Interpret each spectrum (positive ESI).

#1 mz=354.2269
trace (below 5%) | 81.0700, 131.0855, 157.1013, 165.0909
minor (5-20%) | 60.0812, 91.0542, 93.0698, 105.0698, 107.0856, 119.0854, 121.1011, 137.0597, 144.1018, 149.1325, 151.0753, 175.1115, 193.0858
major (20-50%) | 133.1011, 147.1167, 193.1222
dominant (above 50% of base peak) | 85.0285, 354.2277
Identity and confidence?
Lipid: CAR 12:3;O (C19H31NO5, [M+H]+). Eluted at 189 s.

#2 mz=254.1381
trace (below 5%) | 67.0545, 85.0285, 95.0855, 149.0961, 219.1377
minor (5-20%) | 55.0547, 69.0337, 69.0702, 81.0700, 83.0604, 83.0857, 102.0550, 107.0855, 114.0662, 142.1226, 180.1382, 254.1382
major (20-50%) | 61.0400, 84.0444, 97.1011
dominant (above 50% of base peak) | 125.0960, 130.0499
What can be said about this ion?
Ion formula C13H20NO4+; adduct and structure open. Class: Carboxylic acids and derivatives. Eluted at 190 s.

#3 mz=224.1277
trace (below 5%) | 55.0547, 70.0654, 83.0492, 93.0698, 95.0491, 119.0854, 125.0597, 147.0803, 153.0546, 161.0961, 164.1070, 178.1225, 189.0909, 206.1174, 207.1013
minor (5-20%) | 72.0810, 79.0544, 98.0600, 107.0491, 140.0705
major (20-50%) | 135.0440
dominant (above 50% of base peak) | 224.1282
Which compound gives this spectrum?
Peaks explained: 140.0705 C7H10NO2+, 135.0440 C8H7O2+, 107.0491 C7H7O+, 98.0600 C5H8NO+, 79.0544 C6H7+, 72.0810 C4H10N+. Ion formula C12H18NO3+; adduct and structure open. Eluted at 190 s.

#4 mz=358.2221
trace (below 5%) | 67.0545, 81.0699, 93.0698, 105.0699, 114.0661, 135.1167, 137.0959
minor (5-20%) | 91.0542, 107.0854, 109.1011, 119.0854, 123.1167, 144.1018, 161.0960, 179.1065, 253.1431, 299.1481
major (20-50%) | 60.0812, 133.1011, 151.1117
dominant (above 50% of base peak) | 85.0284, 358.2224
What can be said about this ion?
Fragments are those of a acylcarnitine. Mass fits CAR 11:2;O2, C18H31NO6, as [M+H]+. The places of the oxygens and of any double bond are not determined. Eluted at 192 s.

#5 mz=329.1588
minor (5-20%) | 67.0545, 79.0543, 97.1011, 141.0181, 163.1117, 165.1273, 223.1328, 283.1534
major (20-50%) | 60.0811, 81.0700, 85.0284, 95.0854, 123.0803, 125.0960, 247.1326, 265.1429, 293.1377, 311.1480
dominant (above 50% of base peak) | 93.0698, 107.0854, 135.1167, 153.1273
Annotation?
Ion formula C16H25O7+; adduct and structure open. Eluted at 193 s.

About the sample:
Organism: Homo sapiens
MS platform: Q Exactive
Preparation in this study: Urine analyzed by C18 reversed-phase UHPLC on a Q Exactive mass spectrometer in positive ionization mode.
Material: urine
Method: C18 RP-UHPLC positive mode, Q Exactive
Clinical group: healthy
Dataset: SEED Grants - - Urine
